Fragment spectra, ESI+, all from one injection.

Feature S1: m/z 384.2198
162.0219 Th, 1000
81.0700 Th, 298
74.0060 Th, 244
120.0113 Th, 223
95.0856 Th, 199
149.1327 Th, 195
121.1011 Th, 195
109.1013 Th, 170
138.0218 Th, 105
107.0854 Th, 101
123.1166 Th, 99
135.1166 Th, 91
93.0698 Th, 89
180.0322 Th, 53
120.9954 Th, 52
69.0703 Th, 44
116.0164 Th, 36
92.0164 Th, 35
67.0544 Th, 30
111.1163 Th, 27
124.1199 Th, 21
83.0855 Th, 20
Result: The ion is C20H34NO4S+. Eluted at 5.5 min.
Peaks: 180.0322 = C5H10NO4S+; 162.0219 = C5H8NO3S+; 149.1327 = C11H17+; 138.0218 = C3H8NO3S+; 135.1166 = C10H15+; 123.1166 = C9H15+; 121.1011 = C9H13+; 120.9954 = C3H5O3S+; 120.0113 = C3H6NO2S+; 109.1013 = C8H13+; 107.0854 = C8H11+; 95.0856 = C7H11+; 93.0698 = C7H9+; 81.0700 = C6H9+; 74.0060 = C2H4NS+; 69.0703 = C5H9+

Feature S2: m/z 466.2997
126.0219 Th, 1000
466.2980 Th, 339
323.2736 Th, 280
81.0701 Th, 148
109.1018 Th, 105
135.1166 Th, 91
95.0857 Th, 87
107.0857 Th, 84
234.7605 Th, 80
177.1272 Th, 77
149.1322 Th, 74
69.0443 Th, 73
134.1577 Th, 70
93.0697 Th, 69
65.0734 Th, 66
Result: Taurolithocholic acid, CC(CCC(=O)NCCS(=O)(=O)O)C1CCC2C3CCC4CC(O)CCC4(C)C3CCC12C or a close isomer (C26H45NO5S, [M+H-H2O]+). Class: Steroids and steroid derivatives. Eluted at 5.5 min.
Possible structures for C26H45NO5S [M+H-H2O]+ (probability): Taurolithocholic acid, CC(CCC(=O)NCCS(=O)(=O)O)C1CCC2C3CCC4CC(O)CCC4(C)C3CCC12C: 47%; CC(CCC(=O)NCCS(=O)(=O)O)C1CCC2C3CCC4CC(O)CCC4(C)C3CC(C)C12: 3%; not listed: 50%
Peaks: 466.2980 = C26H44NO4S+ (precursor); 323.2736 = C24H35+; 177.1272 = C12H17O+; 149.1322 = C11H17+; 135.1166 = C10H15+; 126.0219 = C2H8NO3S+; 109.1018 = C8H13+; 107.0857 = C8H11+; 95.0857 = C7H11+; 93.0697 = C7H9+; 81.0701 = C6H9+

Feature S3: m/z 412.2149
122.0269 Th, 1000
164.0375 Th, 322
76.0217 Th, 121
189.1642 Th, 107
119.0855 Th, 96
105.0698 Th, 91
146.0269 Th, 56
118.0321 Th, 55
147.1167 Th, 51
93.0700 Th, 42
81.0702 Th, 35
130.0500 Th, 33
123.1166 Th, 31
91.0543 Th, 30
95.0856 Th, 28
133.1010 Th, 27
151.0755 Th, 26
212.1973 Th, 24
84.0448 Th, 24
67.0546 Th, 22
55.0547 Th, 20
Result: Likely formula C21H33NO5S ([M+H]+, ion C21H34NO5S+). Class: Carboxylic acids and derivatives. Eluted at 5.7 min.
Possible structures for C21H33NO5S [M+H]+ (probability): CCCCCCCC=CC=CC=CC(CC(=O)O)SCC(NC(C)=O)C(=O)O (in silico): 14%; CCCCCC=CC=CC=CC(CCCC(=O)O)SCC(NC(C)=O)C(=O)O (in silico): 3%; not listed: 83%
Peaks: 189.1642 = C14H21+; 164.0375 = C5H10NO3S+; 147.1167 = C11H15+; 146.0269 = C5H8NO2S+; 122.0269 = C3H8NO2S+; 119.0855 = C9H11+; 118.0321 = C4H8NOS+; 105.0698 = C8H9+; 93.0700 = C7H9+; 76.0217 = C2H6NS+

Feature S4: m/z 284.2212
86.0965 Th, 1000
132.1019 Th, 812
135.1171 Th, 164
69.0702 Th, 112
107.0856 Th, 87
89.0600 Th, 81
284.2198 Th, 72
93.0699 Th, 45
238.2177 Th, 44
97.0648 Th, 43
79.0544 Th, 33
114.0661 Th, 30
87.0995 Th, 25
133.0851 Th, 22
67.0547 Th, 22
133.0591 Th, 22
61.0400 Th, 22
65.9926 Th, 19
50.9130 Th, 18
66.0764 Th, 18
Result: Likely formula C16H29NO3 ([M+H]+, ion C16H30NO3+). Eluted at 5.7 min.
Peaks: 284.2198 = C16H30NO3+ (precursor); 135.1171 = C10H15+; 132.1019 = C6H14NO2+; 107.0856 = C8H11+; 97.0648 = C6H9O+; 93.0699 = C7H9+; 86.0965 = C5H12N+; 69.0702 = C5H9+

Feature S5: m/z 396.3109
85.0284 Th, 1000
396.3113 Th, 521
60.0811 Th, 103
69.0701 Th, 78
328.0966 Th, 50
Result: The ion is C23H42NO4+. Class: Fatty Acyls. Eluted at 5.8 min.
Peaks: 396.3113 = C23H42NO4+ (precursor); 85.0284 = C4H5O2+; 69.0701 = C5H9+; 60.0811 = C3H10N+

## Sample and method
Organism: Homo sapiens
Mass spectrometer: Q Exactive
Study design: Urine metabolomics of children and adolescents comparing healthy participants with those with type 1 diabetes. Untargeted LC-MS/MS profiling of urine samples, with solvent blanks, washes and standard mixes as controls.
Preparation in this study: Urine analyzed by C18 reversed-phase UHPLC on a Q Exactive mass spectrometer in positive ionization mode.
Run details: method: C18 RP-UHPLC positive mode, Q Exactive; material: urine; clinical group: healthy
Study: SEED Grants - - Urine
Accession: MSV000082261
